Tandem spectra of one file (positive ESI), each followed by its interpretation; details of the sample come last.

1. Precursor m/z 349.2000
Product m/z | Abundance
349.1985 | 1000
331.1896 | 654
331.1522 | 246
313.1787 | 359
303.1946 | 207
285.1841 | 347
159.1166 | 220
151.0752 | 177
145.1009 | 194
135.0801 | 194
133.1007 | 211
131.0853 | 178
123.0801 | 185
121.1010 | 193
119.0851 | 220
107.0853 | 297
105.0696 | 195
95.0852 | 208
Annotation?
The ion is C20H29O5+. Estimated probability 1.00. RT = 7.4 min.
Peak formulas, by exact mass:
- m/z 349.1985 precursor
- m/z 331.1896 C20H27O4+ loss of H2O
- m/z 313.1787 C20H25O3+ loss of 2 H2O
- m/z 303.1946 C19H27O3+ loss of CH2O2
- m/z 285.1841 C19H25O2+ loss of CH2O2 + H2O
- m/z 151.0752 C9H11O2+ loss of C11H18O3
- m/z 131.0853 C10H11+
- m/z 119.0851 C9H11+
- m/z 107.0853 C8H11+
- m/z 105.0696 C8H9+
- m/z 95.0852 C7H11+

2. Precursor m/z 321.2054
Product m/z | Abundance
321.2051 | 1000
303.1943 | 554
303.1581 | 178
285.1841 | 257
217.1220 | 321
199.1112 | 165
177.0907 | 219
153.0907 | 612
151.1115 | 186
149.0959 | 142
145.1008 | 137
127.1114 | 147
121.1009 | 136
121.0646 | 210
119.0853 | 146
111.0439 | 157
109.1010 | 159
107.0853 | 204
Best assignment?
The ion is C19H29O4+. Estimated probability 1.00. RT = 7.7 min.
Peak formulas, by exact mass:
- m/z 321.2051 precursor
- m/z 303.1943 C19H27O3+ loss of H2O
- m/z 285.1841 C19H25O2+ loss of 2 H2O
- m/z 217.1220 C14H17O2+ loss of C5H12O2
- m/z 177.0907 C11H13O2+ loss of C8H16O2
- m/z 153.0907 C9H13O2+ loss of C10H16O2
- m/z 151.1115 C10H15O+ loss of C9H14O3
- m/z 149.0959 C10H13O+ loss of C9H16O3
- m/z 127.1114 C8H15O+ loss of C11H14O3
- m/z 121.0646 C8H9O+
- m/z 119.0853 C9H11+
- m/z 111.0439 C6H7O2+
- m/z 109.1010 C8H13+
- m/z 107.0853 C8H11+

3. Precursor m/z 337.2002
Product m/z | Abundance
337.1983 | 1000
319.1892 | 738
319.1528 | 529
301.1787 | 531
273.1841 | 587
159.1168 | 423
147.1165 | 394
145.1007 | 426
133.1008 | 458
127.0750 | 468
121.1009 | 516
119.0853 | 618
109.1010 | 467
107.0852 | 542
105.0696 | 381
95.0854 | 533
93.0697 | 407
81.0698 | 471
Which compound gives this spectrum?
The ion is C19H29O5+. Estimated probability 1.00. RT = 7.7 min.
Peak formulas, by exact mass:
- m/z 337.1983 precursor
- m/z 319.1892 C19H27O4+ loss of H2O
- m/z 301.1787 C19H25O3+ loss of 2 H2O
- m/z 273.1841 C18H25O2+ loss of CH2O2 + H2O
- m/z 147.1165 C11H15+ loss of C8H14O5
- m/z 127.0750 C7H11O2+
- m/z 119.0853 C9H11+
- m/z 109.1010 C8H13+
- m/z 107.0852 C8H11+
- m/z 105.0696 C8H9+
- m/z 95.0854 C7H11+
- m/z 93.0697 C7H9+
- m/z 81.0698 C6H9+

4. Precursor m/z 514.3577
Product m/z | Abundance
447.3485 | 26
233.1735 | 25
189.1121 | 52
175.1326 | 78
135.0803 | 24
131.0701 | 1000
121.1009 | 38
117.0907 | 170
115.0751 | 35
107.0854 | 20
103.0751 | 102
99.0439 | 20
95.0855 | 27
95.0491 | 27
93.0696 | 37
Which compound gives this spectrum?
Likely formula C24H48O10 ([M+NH4]+, ion C24H52NO10+). Estimated probability 0.95. RT = 7.7 min.
Peak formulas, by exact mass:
- m/z 189.1121 C9H17O4+
- m/z 175.1326 C9H19O3+
- m/z 131.0701 C6H11O3+
- m/z 117.0907 C6H13O2+
- m/z 103.0751 C5H11O2+
Possible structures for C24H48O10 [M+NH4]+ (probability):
- CC(O)COC(C)COC(C)COC(C)COC(C)COC(C)COC(C)COC(C)C(=O)O (in silico), p=0.13
- CC(O)COC(C)COC(C)COC(C)COC(C)COC(C)COC(C)COCCC(=O)O, p=0.10
- CC(O)COC(C)COC(C)COC(C)C(=O)OC(C)COC(C)COC(C)COC(C)CO, p=0.04
- other, p=0.73

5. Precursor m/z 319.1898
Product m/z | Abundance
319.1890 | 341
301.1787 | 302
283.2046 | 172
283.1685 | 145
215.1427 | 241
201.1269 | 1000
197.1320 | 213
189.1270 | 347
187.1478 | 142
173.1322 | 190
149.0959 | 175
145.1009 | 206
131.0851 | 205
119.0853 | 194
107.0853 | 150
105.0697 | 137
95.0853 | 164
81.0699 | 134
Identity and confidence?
The ion is C19H27O4+. Estimated probability 1.00. RT = 7.4 min.
Peak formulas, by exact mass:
- m/z 319.1890 precursor
- m/z 301.1787 C19H25O3+ loss of H2O
- m/z 283.1685 C19H23O2+ loss of 2 H2O
- m/z 215.1427 C15H19O+ loss of C4H8O3
- m/z 201.1269 C14H17O+ loss of C5H10O3
- m/z 197.1320 C15H17+ loss of C4H10O4
- m/z 189.1270 C13H17O+ loss of C6H10O3
- m/z 187.1478 C14H19+ loss of C5H8O4
- m/z 173.1322 C13H17+ loss of C6H10O4
- m/z 149.0959 C10H13O+ loss of C9H14O3
- m/z 131.0851 C10H11+ loss of C9H16O4
- m/z 119.0853 C9H11+
- m/z 107.0853 C8H11+
- m/z 105.0697 C8H9+
- m/z 95.0853 C7H11+
- m/z 81.0699 C6H9+

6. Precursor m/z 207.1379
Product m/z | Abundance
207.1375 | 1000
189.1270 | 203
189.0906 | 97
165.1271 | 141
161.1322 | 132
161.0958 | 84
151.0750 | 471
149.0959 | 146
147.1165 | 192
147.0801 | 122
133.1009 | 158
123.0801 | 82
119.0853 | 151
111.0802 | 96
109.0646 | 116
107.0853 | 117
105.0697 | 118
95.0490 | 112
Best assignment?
The ion is C13H19O2+. Estimated probability 1.00. RT = 7.4 min.
Peak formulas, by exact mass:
- m/z 207.1375 precursor
- m/z 189.1270 C13H17O+ loss of H2O
- m/z 165.1271 C11H17O+ loss of C2H2O
- m/z 161.1322 C12H17+ loss of CH2O2
- m/z 161.0958 C11H13O+ loss of C2H6O
- m/z 151.0750 C9H11O2+ loss of C4H8
- m/z 149.0959 C10H13O+ loss of C3H6O
- m/z 147.1165 C11H15+ loss of C2H4O2
- m/z 147.0801 C10H11O+ loss of C3H8O
- m/z 119.0853 C9H11+ loss of C4H8O2
- m/z 111.0802 C7H11O+ loss of C6H8O
- m/z 109.0646 C7H9O+ loss of C6H10O
- m/z 107.0853 C8H11+ loss of C5H8O2
- m/z 105.0697 C8H9+ loss of C5H10O2
- m/z 95.0490 C6H7O+ loss of C7H12O

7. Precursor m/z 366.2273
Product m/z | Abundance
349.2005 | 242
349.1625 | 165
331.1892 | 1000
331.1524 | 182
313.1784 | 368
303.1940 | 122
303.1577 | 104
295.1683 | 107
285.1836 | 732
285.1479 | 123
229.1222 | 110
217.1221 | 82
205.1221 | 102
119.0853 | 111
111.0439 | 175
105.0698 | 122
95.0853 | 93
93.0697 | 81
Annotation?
Likely formula C20H28O5 ([M+NH4]+, ion C20H32NO5+). Likely class: Prenol lipids. Estimated probability 1.00. RT = 7.6 min.
Peak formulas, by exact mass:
- m/z 349.2005 C20H29O5+ loss of NH3
- m/z 331.1892 C20H27O4+ loss of H2O + NH3
- m/z 313.1784 C20H25O3+ loss of 2 H2O + NH3
- m/z 303.1940 C19H27O3+ loss of CH5NO2
- m/z 303.1577 C18H23O4+ loss of C2H9NO
- m/z 295.1683 C20H23O2+ loss of H9NO3
- m/z 285.1836 C19H25O2+ loss of CH7NO3
- m/z 285.1479 C18H21O3+ loss of C2H11NO2
- m/z 217.1221 C14H17O2+ loss of C6H15NO3
- m/z 205.1221 C13H17O2+ loss of C7H15NO3
- m/z 119.0853 C9H11+
- m/z 111.0439 C6H7O2+
- m/z 105.0698 C8H9+
- m/z 95.0853 C7H11+
- m/z 93.0697 C7H9+
Possible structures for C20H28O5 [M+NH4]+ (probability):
- CC1CC(O)C2(C)C(C(=O)O)=CCCC2C1(C)CCC1=CCOC1=O, p=0.14
- CC1=CCCC2C1(C(=O)O)CCC(C)C2(C)CCC1=CC(O)OC1=O, p=0.04
- other, p=0.82

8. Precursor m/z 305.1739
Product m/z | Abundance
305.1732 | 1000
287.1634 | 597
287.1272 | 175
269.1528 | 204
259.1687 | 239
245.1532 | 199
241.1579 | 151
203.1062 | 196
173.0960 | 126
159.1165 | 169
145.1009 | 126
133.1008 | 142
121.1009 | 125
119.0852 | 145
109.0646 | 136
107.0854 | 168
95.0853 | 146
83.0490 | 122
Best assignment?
The ion is C18H25O4+. Estimated probability 1.00. RT = 7.4 min.
Peak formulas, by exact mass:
- m/z 305.1732 precursor
- m/z 287.1634 C18H23O3+ loss of H2O
- m/z 269.1528 C18H21O2+ loss of 2 H2O
- m/z 259.1687 C17H23O2+ loss of CH2O2
- m/z 245.1532 C16H21O2+ loss of C2H4O2
- m/z 241.1579 C17H21O+ loss of CH2O2 + H2O
- m/z 203.1062 C13H15O2+ loss of C5H10O2
- m/z 173.0960 C12H13O+ loss of C6H12O3
- m/z 119.0852 C9H11+ loss of C9H14O4
- m/z 109.0646 C7H9O+ loss of C11H16O3
- m/z 107.0854 C8H11+ loss of C10H14O4
- m/z 95.0853 C7H11+
- m/z 83.0490 C5H7O+

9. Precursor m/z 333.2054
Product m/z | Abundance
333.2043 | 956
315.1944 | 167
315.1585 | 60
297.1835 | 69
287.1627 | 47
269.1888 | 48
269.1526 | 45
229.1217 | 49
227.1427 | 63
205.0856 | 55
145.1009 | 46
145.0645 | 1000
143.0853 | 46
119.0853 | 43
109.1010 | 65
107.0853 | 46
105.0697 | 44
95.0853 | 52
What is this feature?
The ion is C20H29O4+. Estimated probability 1.00. RT = 7.8 min.
Peak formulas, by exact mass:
- m/z 333.2043 precursor
- m/z 315.1944 C20H27O3+ loss of H2O
- m/z 297.1835 C20H25O2+ loss of 2 H2O
- m/z 287.1627 C18H23O3+ loss of C2H6O
- m/z 269.1888 C19H25O+ loss of CH2O2 + H2O
- m/z 269.1526 C18H21O2+ loss of C2H8O2
- m/z 229.1217 C15H17O2+ loss of C5H12O2
- m/z 227.1427 C16H19O+ loss of C4H10O3
- m/z 205.0856 C12H13O3+ loss of C8H16O
- m/z 145.0645 C10H9O+ loss of C10H20O3
- m/z 143.0853 C11H11+ loss of C9H18O4
- m/z 119.0853 C9H11+
- m/z 109.1010 C8H13+
- m/z 107.0853 C8H11+
- m/z 105.0697 C8H9+
- m/z 95.0853 C7H11+

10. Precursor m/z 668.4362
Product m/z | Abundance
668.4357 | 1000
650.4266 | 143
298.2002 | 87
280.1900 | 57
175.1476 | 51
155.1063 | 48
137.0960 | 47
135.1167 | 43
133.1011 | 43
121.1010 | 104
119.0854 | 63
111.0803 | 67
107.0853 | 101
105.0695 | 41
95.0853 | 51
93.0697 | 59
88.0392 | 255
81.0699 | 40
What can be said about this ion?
The ion is C36H62NO10+. Estimated probability 0.99. RT = 7.6 min.
Peak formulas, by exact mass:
- m/z 668.4357 precursor
- m/z 650.4266 C36H60NO9+ loss of H2O
- m/z 298.2002 C16H28NO4+
- m/z 280.1900 C16H26NO3+
- m/z 175.1476 C13H19+
- m/z 155.1063 C9H15O2+
- m/z 137.0960 C9H13O+
- m/z 135.1167 C10H15+
- m/z 119.0854 C9H11+
- m/z 111.0803 C7H11O+
- m/z 107.0853 C8H11+
- m/z 105.0695 C8H9+
- m/z 95.0853 C7H11+
- m/z 93.0697 C7H9+
- m/z 88.0392 C3H6NO2+
- m/z 81.0699 C6H9+

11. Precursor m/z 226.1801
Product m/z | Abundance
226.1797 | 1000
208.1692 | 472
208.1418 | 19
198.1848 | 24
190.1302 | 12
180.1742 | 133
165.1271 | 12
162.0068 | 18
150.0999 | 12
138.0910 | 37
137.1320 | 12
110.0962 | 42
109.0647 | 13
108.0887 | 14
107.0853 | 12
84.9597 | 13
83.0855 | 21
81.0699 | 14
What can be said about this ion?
Likely formula C13H23NO2 ([M+H]+, ion C13H24NO2+). Estimated probability 0.87. RT = 7.4 min.
Peak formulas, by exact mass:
- m/z 226.1797 precursor
- m/z 208.1692 C13H22NO+ loss of H2O
- m/z 198.1848 C12H24NO+ loss of CO
- m/z 180.1742 C12H22N+ loss of CH2O2
- m/z 138.0910 C8H12NO+ loss of C5H12O
- m/z 110.0962 C7H12N+ loss of C6H12O2
- m/z 83.0855 C6H11+ loss of C7H13NO2

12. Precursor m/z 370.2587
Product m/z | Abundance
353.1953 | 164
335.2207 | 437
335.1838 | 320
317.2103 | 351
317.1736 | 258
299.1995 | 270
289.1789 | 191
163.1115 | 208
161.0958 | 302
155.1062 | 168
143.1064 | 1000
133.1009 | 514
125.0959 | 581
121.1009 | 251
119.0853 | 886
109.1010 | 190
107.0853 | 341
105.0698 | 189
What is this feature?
Likely formula C20H32O5 ([M+NH4]+, ion C20H36NO5+). Estimated probability 0.95. RT = 7.3 min.
Peak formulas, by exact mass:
- m/z 335.2207 C20H31O4+ loss of H2O + NH3
- m/z 317.2103 C20H29O3+ loss of 2 H2O + NH3
- m/z 299.1995 C20H27O2+ loss of H9NO3
- m/z 289.1789 C18H25O3+ loss of C2H11NO2
- m/z 163.1115 C11H15O+
- m/z 161.0958 C11H13O+
- m/z 155.1062 C9H15O2+
- m/z 143.1064 C8H15O2+
- m/z 125.0959 C8H13O+
- m/z 119.0853 C9H11+
- m/z 109.1010 C8H13+
- m/z 107.0853 C8H11+
- m/z 105.0698 C8H9+

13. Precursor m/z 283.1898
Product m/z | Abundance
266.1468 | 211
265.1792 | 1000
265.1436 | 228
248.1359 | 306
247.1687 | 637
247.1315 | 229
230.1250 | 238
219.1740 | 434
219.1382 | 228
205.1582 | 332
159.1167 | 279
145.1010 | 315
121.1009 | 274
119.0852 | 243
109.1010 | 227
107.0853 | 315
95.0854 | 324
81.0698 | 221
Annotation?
Likely formula C16H26O4 ([M+H]+, ion C16H27O4+). Estimated probability 0.92. RT = 7.6 min.
Peak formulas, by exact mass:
- m/z 265.1792 C16H25O3+ loss of H2O
- m/z 247.1687 C16H23O2+ loss of 2 H2O
- m/z 219.1740 C15H23O+ loss of CH2O2 + H2O
- m/z 219.1382 C14H19O2+ loss of C2H8O2
- m/z 205.1582 C14H21O+ loss of C2H6O3
- m/z 119.0852 C9H11+ loss of C7H16O4
- m/z 109.1010 C8H13+ loss of C8H14O4
- m/z 107.0853 C8H11+ loss of C8H16O4
- m/z 95.0854 C7H11+ loss of C9H16O4
- m/z 81.0698 C6H9+

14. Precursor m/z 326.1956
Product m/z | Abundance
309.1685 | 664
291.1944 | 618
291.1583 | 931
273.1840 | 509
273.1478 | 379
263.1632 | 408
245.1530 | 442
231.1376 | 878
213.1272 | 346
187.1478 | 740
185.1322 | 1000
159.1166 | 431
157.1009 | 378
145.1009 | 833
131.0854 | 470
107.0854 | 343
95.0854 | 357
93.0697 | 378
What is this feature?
Likely formula C17H24O5 ([M+NH4]+, ion C17H28NO5+). Estimated probability 0.99. RT = 7.7 min.
Peak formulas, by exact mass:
- m/z 309.1685 C17H25O5+ loss of NH3
- m/z 291.1583 C17H23O4+ loss of H2O + NH3
- m/z 273.1478 C17H21O3+ loss of 2 H2O + NH3
- m/z 263.1632 C16H23O3+ loss of CH5NO2
- m/z 245.1530 C16H21O2+ loss of CH7NO3
- m/z 231.1376 C15H19O2+ loss of C2H9NO3
- m/z 213.1272 C15H17O+ loss of C2H11NO4
- m/z 187.1478 C14H19+ loss of C3H9NO5
- m/z 185.1322 C14H17+ loss of C3H11NO5
- m/z 157.1009 C12H13+ loss of C5H15NO5
- m/z 131.0854 C10H11+ loss of C7H17NO5
- m/z 107.0854 C8H11+
- m/z 95.0854 C7H11+
- m/z 93.0697 C7H9+

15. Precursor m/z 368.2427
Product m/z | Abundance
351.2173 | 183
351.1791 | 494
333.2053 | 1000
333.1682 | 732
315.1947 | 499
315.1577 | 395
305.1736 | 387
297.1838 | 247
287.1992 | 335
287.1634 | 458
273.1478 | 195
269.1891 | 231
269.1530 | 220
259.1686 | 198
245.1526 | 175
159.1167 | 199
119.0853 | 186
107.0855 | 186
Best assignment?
Likely formula C20H30O5 ([M+NH4]+, ion C20H34NO5+). Estimated probability 0.90. RT = 7.7 min.
Peak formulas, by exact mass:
- m/z 333.2053 C20H29O4+ loss of H2O + NH3
- m/z 315.1947 C20H27O3+ loss of 2 H2O + NH3
- m/z 305.1736 C18H25O4+ loss of C2H9NO
- m/z 297.1838 C20H25O2+ loss of H9NO3
- m/z 287.1992 C19H27O2+ loss of CH7NO3
- m/z 287.1634 C18H23O3+ loss of C2H11NO2
- m/z 273.1478 C17H21O3+ loss of C3H13NO2
- m/z 269.1891 C19H25O+ loss of CH9NO4
- m/z 269.1530 C18H21O2+ loss of C2H13NO3
- m/z 259.1686 C17H23O2+ loss of C3H11NO3
- m/z 119.0853 C9H11+
- m/z 107.0855 C8H11+

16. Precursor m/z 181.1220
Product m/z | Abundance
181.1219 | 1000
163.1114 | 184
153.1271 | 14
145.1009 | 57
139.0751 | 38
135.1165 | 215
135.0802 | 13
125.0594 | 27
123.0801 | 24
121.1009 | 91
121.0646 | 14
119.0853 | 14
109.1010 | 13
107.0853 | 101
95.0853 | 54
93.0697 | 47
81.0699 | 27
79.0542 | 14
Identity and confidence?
Dihydroactinidiolide, C11H16O2, [M+H]+, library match (level 2). SMILES CC1(C)CCCC2(C)OC(=O)C=C12 Isomers are not excluded. (Organoheterocyclic compounds > Benzofurans). RT = 7.8 min.
Peak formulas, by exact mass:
- m/z 181.1219 precursor
- m/z 163.1114 C11H15O+ loss of H2O
- m/z 153.1271 C10H17O+ loss of CO
- m/z 139.0751 C8H11O2+ loss of C3H6
- m/z 135.1165 C10H15+ loss of CH2O2
- m/z 125.0594 C7H9O2+ loss of C4H8
- m/z 121.0646 C8H9O+ loss of C3H8O
- m/z 119.0853 C9H11+ loss of C2H6O2
- m/z 109.1010 C8H13+ loss of C3H4O2
- m/z 107.0853 C8H11+ loss of C3H6O2
- m/z 95.0853 C7H11+ loss of C4H6O2
- m/z 93.0697 C7H9+ loss of C4H8O2
- m/z 81.0699 C6H9+ loss of C5H8O2
- m/z 79.0542 C6H7+ loss of C5H10O2

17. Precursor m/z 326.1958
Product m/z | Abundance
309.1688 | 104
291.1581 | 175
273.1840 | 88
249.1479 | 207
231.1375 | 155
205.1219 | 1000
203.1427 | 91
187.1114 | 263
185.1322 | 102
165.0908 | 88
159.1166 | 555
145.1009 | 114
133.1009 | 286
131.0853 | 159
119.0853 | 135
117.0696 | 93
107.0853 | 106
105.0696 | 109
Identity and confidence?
The ion is C17H28NO5+. Estimated probability 1.00. RT = 7.4 min.
Peak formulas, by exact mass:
- m/z 309.1688 C17H25O5+ loss of NH3
- m/z 291.1581 C17H23O4+ loss of H2O + NH3
- m/z 249.1479 C15H21O3+ loss of C2H7NO2
- m/z 231.1375 C15H19O2+ loss of C2H9NO3
- m/z 205.1219 C13H17O2+ loss of C4H11NO3
- m/z 203.1427 C14H19O+ loss of C3H9NO4
- m/z 185.1322 C14H17+ loss of C3H11NO5
- m/z 165.0908 C10H13O2+ loss of C7H15NO3
- m/z 131.0853 C10H11+ loss of C7H17NO5
- m/z 119.0853 C9H11+
- m/z 117.0696 C9H9+
- m/z 107.0853 C8H11+
- m/z 105.0696 C8H9+

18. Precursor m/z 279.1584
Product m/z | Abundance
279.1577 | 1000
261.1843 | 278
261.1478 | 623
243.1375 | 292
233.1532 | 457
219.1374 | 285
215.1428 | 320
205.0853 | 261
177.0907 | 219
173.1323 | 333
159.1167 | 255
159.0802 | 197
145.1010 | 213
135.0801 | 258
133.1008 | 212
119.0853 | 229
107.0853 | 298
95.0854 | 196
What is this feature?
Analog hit: parthenolide | C=C1C(=O)OC2C1CCC(C)=CCCC1(C)OC21 | [M+H]+ | delta +30.0106 | +CH2O. 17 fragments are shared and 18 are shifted. So [M+H]+ of C16H22O4. The scaffold is a hypothesis. RT = 7.5 min.
Peak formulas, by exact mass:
- m/z 279.1577 precursor
- m/z 261.1478 C16H21O3+ loss of H2O
- m/z 243.1375 C16H19O2+ loss of 2 H2O
- m/z 233.1532 C15H21O2+ loss of CH2O2
- m/z 219.1374 C14H19O2+ loss of C2H4O2
- m/z 215.1428 C15H19O+ loss of CH2O2 + H2O
- m/z 205.0853 C12H13O3+ loss of C4H10O
- m/z 177.0907 C11H13O2+ loss of C5H10O2
- m/z 159.0802 C11H11O+ loss of C5H12O3
- m/z 119.0853 C9H11+ loss of C7H12O4
- m/z 107.0853 C8H11+ loss of C8H12O4
- m/z 95.0854 C7H11+ loss of C9H12O4

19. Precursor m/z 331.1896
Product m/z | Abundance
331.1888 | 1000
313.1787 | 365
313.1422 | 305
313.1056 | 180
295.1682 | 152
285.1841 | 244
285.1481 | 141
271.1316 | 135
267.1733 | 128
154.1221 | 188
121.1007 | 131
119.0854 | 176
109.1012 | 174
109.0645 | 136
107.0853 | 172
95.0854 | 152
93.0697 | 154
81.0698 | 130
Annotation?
The ion is C20H27O4+. Estimated probability 1.00. RT = 7.4 min.
Peak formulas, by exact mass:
- m/z 331.1888 precursor
- m/z 313.1787 C20H25O3+ loss of H2O
- m/z 295.1682 C20H23O2+ loss of 2 H2O
- m/z 285.1841 C19H25O2+ loss of CH2O2
- m/z 285.1481 C18H21O3+ loss of C2H6O
- m/z 271.1316 C17H19O3+ loss of C3H8O
- m/z 267.1733 C19H23O+ loss of CH2O2 + H2O
- m/z 119.0854 C9H11+
- m/z 109.1012 C8H13+
- m/z 109.0645 C7H9O+
- m/z 107.0853 C8H11+
- m/z 95.0854 C7H11+
- m/z 93.0697 C7H9+
- m/z 81.0698 C6H9+

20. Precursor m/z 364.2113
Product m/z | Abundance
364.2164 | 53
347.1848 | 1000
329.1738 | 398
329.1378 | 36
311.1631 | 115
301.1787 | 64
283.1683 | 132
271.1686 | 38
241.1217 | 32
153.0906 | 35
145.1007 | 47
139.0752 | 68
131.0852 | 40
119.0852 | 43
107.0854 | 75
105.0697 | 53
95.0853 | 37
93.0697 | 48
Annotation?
Likely formula C20H26O5 ([M+NH4]+, ion C20H30NO5+). Estimated probability 0.99. RT = 7.7 min.
Peak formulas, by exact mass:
- m/z 347.1848 C20H27O5+ loss of NH3
- m/z 329.1738 C20H25O4+ loss of H2O + NH3
- m/z 311.1631 C20H23O3+ loss of 2 H2O + NH3
- m/z 301.1787 C19H25O3+ loss of CH5NO2
- m/z 283.1683 C19H23O2+ loss of CH7NO3
- m/z 139.0752 C8H11O2+
- m/z 119.0852 C9H11+
- m/z 107.0854 C8H11+
- m/z 105.0697 C8H9+
- m/z 93.0697 C7H9+

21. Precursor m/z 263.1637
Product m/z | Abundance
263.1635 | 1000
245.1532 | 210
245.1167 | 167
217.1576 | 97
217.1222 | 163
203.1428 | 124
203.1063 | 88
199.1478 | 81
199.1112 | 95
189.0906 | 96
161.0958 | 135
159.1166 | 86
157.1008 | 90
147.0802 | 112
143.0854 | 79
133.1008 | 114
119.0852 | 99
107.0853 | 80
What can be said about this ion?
The ion is C16H23O3+. Estimated probability 1.00. RT = 7.5 min.
Peak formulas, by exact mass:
- m/z 263.1635 precursor
- m/z 245.1532 C16H21O2+ loss of H2O
- m/z 217.1576 C15H21O+ loss of CH2O2
- m/z 217.1222 C14H17O2+ loss of C2H6O
- m/z 203.1428 C14H19O+ loss of C2H4O2
- m/z 203.1063 C13H15O2+ loss of C3H8O
- m/z 199.1478 C15H19+ loss of CH2O2 + H2O
- m/z 199.1112 C14H15O+ loss of C2H8O2
- m/z 189.0906 C12H13O2+ loss of C4H10O
- m/z 161.0958 C11H13O+ loss of C5H10O2
- m/z 157.1008 C12H13+ loss of C4H10O3
- m/z 147.0802 C10H11O+ loss of C6H12O2
- m/z 143.0854 C11H11+ loss of C5H12O3
- m/z 119.0852 C9H11+ loss of C7H12O3
- m/z 107.0853 C8H11+ loss of C8H12O3

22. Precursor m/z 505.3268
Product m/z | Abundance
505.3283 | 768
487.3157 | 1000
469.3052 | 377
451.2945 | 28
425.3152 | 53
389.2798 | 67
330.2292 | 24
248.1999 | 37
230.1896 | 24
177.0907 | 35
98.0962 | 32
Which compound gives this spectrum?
The ion is C28H45N2O6+. Estimated probability 0.97. RT = 7.3 min.
Peak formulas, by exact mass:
- m/z 505.3283 precursor
- m/z 487.3157 C28H43N2O5+ loss of H2O
- m/z 469.3052 C28H41N2O4+ loss of 2 H2O
- m/z 425.3152 C27H41N2O2+ loss of CH4O4
- m/z 389.2798 C23H37N2O3+ loss of C5H8O3

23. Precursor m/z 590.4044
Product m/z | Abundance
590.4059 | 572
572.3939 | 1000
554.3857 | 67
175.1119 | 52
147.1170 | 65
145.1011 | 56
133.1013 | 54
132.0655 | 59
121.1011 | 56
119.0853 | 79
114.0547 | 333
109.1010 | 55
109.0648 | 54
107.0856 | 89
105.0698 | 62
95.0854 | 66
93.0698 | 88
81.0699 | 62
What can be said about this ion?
The ion is C34H56NO7+. Estimated probability 1.00. RT = 7.5 min.
Peak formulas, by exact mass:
- m/z 590.4059 precursor
- m/z 572.3939 C34H54NO6+ loss of H2O
- m/z 175.1119 C12H15O+
- m/z 147.1170 C11H15+
- m/z 132.0655 C5H10NO3+
- m/z 119.0853 C9H11+
- m/z 114.0547 C5H8NO2+
- m/z 109.1010 C8H13+
- m/z 109.0648 C7H9O+
- m/z 107.0856 C8H11+
- m/z 105.0698 C8H9+
- m/z 95.0854 C7H11+
- m/z 93.0698 C7H9+
- m/z 81.0699 C6H9+

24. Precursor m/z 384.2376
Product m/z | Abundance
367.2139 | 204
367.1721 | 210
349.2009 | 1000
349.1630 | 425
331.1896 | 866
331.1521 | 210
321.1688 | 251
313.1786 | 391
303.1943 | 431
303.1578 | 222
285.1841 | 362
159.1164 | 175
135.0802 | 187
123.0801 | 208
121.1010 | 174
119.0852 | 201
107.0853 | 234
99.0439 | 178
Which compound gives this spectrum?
Likely formula C20H30O6 ([M+NH4]+, ion C20H34NO6+). Estimated probability 0.99. RT = 7.3 min.
Peak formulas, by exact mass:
- m/z 349.2009 C20H29O5+ loss of H2O + NH3
- m/z 331.1896 C20H27O4+ loss of 2 H2O + NH3
- m/z 321.1688 C18H25O5+ loss of C2H9NO
- m/z 313.1786 C20H25O3+ loss of H9NO3
- m/z 303.1943 C19H27O3+ loss of CH7NO3
- m/z 303.1578 C18H23O4+ loss of C2H11NO2
- m/z 285.1841 C19H25O2+ loss of CH9NO4
- m/z 119.0852 C9H11+
- m/z 107.0853 C8H11+
- m/z 99.0439 C5H7O2+

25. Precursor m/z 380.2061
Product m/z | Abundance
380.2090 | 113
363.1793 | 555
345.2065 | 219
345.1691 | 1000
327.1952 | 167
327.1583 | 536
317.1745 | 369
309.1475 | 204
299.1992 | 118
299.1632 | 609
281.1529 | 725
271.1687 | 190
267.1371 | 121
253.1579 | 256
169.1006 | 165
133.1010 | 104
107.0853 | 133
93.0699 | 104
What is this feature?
Likely formula C20H26O6 ([M+NH4]+, ion C20H30NO6+). Estimated probability 0.99. RT = 7.7 min.
Peak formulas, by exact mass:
- m/z 380.2090 precursor
- m/z 363.1793 C20H27O6+ loss of NH3
- m/z 345.1691 C20H25O5+ loss of H2O + NH3
- m/z 327.1583 C20H23O4+ loss of 2 H2O + NH3
- m/z 317.1745 C19H25O4+ loss of CH5NO2
- m/z 309.1475 C20H21O3+ loss of H9NO3
- m/z 299.1632 C19H23O3+ loss of CH7NO3
- m/z 281.1529 C19H21O2+ loss of CH9NO4
- m/z 271.1687 C18H23O2+ loss of C2H7NO4
- m/z 267.1371 C18H19O2+ loss of C2H11NO4
- m/z 253.1579 C18H21O+ loss of C2H9NO5
- m/z 169.1006 C13H13+
- m/z 107.0853 C8H11+
- m/z 93.0699 C7H9+

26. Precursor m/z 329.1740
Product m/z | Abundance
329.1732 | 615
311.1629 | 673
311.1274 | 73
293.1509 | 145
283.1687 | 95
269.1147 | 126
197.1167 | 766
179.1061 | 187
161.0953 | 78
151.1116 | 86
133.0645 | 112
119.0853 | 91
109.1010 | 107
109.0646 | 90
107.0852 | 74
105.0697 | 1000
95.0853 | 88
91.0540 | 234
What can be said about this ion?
The ion is C20H25O4+. Estimated probability 1.00. RT = 7.7 min.
Peak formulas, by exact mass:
- m/z 329.1732 precursor
- m/z 311.1629 C20H23O3+ loss of H2O
- m/z 283.1687 C19H23O2+ loss of CH2O2
- m/z 197.1167 C11H17O3+ loss of C9H8O
- m/z 179.1061 C11H15O2+ loss of C9H10O2
- m/z 161.0953 C11H13O+ loss of C9H12O3
- m/z 151.1116 C10H15O+ loss of C10H10O3
- m/z 133.0645 C9H9O+ loss of C11H16O3
- m/z 119.0853 C9H11+
- m/z 109.1010 C8H13+
- m/z 109.0646 C7H9O+
- m/z 107.0852 C8H11+
- m/z 105.0697 C8H9+
- m/z 95.0853 C7H11+
- m/z 91.0540 C7H7+

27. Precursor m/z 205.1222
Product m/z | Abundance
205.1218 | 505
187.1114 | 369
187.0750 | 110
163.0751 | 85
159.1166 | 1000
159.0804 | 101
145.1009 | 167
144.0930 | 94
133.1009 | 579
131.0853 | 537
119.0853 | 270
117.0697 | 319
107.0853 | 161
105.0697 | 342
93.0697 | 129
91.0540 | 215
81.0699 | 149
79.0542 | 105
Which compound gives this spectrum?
The ion is C13H17O2+. Estimated probability 1.00. RT = 7.4 min.
Peak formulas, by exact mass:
- m/z 205.1218 precursor
- m/z 187.1114 C13H15O+ loss of H2O
- m/z 163.0751 C10H11O2+ loss of C3H6
- m/z 159.0804 C11H11O+ loss of C2H6O
- m/z 131.0853 C10H11+ loss of C3H6O2
- m/z 119.0853 C9H11+ loss of C4H6O2
- m/z 117.0697 C9H9+ loss of C4H8O2
- m/z 107.0853 C8H11+ loss of C5H6O2
- m/z 105.0697 C8H9+ loss of C5H8O2
- m/z 93.0697 C7H9+ loss of C6H8O2
- m/z 91.0540 C7H7+ loss of C6H10O2
- m/z 81.0699 C6H9+ loss of C7H8O2
- m/z 79.0542 C6H7+ loss of C7H10O2

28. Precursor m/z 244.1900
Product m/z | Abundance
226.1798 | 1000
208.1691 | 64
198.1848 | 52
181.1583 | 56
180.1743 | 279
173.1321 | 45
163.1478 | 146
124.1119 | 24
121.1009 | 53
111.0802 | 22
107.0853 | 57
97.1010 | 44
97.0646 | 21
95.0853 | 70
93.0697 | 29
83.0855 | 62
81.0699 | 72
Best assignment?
Likely formula C13H25NO3 ([M+H]+, ion C13H26NO3+). Likely class: Fatty Acyls. Estimated probability 0.99. RT = 7.3 min.
Peak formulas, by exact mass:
- m/z 226.1798 C13H24NO2+ loss of H2O
- m/z 208.1691 C13H22NO+ loss of 2 H2O
- m/z 198.1848 C12H24NO+ loss of CH2O2
- m/z 181.1583 C12H21O+ loss of CH5NO2
- m/z 180.1743 C12H22N+ loss of CH2O2 + H2O
- m/z 173.1321 C13H17+ loss of H9NO3
- m/z 163.1478 C12H19+ loss of CH7NO3
- m/z 107.0853 C8H11+ loss of C5H15NO3
- m/z 97.1010 C7H13+ loss of C6H13NO3
- m/z 95.0853 C7H11+ loss of C6H15NO3
- m/z 83.0855 C6H11+ loss of C7H15NO3
- m/z 81.0699 C6H9+ loss of C7H17NO3
Possible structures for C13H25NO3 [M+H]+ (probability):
- 13-amino-13-oxotridecanoic acid, NC(=O)CCCCCCCCCCCC(=O)O (in silico), p=0.21
- other, p=0.79

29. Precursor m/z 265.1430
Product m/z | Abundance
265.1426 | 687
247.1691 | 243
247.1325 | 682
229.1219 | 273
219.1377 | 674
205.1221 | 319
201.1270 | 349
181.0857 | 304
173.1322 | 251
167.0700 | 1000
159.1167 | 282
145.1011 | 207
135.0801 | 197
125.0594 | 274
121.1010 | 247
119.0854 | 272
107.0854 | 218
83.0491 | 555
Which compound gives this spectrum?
The ion is C15H21O4+. Estimated probability 1.00. RT = 7.3 min.
Peak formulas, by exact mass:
- m/z 265.1426 precursor
- m/z 247.1325 C15H19O3+ loss of H2O
- m/z 229.1219 C15H17O2+ loss of 2 H2O
- m/z 219.1377 C14H19O2+ loss of CH2O2
- m/z 205.1221 C13H17O2+ loss of C2H4O2
- m/z 201.1270 C14H17O+ loss of CH2O2 + H2O
- m/z 181.0857 C10H13O3+ loss of C5H8O
- m/z 173.1322 C13H17+ loss of C2H4O4
- m/z 167.0700 C9H11O3+ loss of C6H10O
- m/z 125.0594 C7H9O2+ loss of C8H12O2
- m/z 119.0854 C9H11+ loss of C6H10O4
- m/z 107.0854 C8H11+ loss of C7H10O4
- m/z 83.0491 C5H7O+ loss of C10H14O3
